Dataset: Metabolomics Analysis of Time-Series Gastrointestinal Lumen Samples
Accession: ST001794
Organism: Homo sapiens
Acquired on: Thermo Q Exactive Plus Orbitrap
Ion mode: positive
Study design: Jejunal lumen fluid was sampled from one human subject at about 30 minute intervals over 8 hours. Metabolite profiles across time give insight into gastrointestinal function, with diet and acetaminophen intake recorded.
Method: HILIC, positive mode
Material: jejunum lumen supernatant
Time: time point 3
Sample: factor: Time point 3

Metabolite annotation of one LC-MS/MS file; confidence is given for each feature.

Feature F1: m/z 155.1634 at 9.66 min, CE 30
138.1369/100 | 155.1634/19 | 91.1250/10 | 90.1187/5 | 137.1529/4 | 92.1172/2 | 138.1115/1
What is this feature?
No annotation.

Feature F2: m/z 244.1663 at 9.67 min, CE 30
84.0810/100 [C5H10N+ (loss of C6H12N2O3)] | 244.1663/55 [precursor] | 101.1077/16 [C5H13N2+ (loss of C6H9NO3)] | 129.1026/14 [C6H13N2O+ (loss of C5H9NO2)] | 147.1132/12 [C6H15N2O2+ (loss of C5H7NO)] | 227.1396/11 [C11H19N2O3+ (loss of NH3)] | 226.1559/10 [C11H20N3O2+ (loss of H2O)] | 116.0707/9 [C5H10NO2+ (loss of C6H12N2O)] | 70.0654/7 [C4H8N+ (loss of C7H14N2O3)] | 209.1284/6 [C11H17N2O2+ (loss of H2O + NH3)] | 130.0869/1 [C6H12NO2+ (loss of C5H10N2O)] | 227.0661/1 | 84.0447/1 [C4H6NO+ (loss of C7H16N2O2)]
What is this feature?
Formula C11H21N3O3, ion [M+H]+. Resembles Lysylproline (NCCCCC(N)C(=O)N1CCCC1C(=O)O) but not peak for peak; possibly an isomer. Compound class: Carboxylic acids and derivatives.

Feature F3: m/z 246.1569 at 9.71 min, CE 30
246.1568/100 [precursor] | 175.1194/27 [C6H15N4O2+ (loss of C3H5NO)] | 70.0653/20 [C4H8N+ (loss of C5H12N4O3)] | 229.1300/15 [C9H17N4O3+ (loss of NH3)] | 158.0928/9 [C6H12N3O2+ (loss of C3H8N2O)] | 60.0560/9 | 187.1084/7 [C8H15N2O3+ (loss of CH5N3)] | 114.0666/6 [C4H8N3O+ (loss of C5H12N2O2)] | 186.1245/5 [C8H16N3O2+ (loss of CH4N2O)] | 112.0875/4 [C5H10N3+ (loss of C4H10N2O3)] | 116.0709/4 [C5H10NO2+ (loss of C4H10N4O)] | 115.0866/3 [C5H11N2O+ (loss of C4H9N3O2)] | 157.1087/3 [C6H13N4O+ (loss of C3H7NO2)] | 211.1196/2 [C9H15N4O2+ (loss of H2O + NH3)] | 84.0810/2 [C5H10N+ (loss of C4H10N4O3)] | 140.0821/1 [C6H10N3O+ (loss of C3H10N2O2)] | 212.1030/1 | 130.0980/1 [C5H12N3O+ (loss of C4H8N2O2)] | 72.0811/1 [C4H10N+ (loss of C5H10N4O3)] | 170.0826/1
Which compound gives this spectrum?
Level 3: related to the [M+H]+ ion of 2-(2-amino-5-carbamimidamidopentanamido)-3-methylpentanoic acid, CCC(C)C(NC(=O)C(N)CCCN=C(N)N)C(=O)O, with -C3H6 (-42.0470 Da). That gives C9H19N5O3 ([M+H]+).

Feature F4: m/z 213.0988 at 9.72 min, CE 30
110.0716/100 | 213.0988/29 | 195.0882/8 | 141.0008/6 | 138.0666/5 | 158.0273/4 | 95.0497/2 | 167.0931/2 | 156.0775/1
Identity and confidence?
Unassigned.

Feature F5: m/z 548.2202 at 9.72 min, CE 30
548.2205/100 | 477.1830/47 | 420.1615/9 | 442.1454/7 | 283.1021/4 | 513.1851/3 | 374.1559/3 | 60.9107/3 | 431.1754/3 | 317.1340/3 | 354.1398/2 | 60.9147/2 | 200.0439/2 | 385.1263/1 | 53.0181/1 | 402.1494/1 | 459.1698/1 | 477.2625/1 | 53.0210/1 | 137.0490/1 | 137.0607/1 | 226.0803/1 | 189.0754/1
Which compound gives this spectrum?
Unassigned.
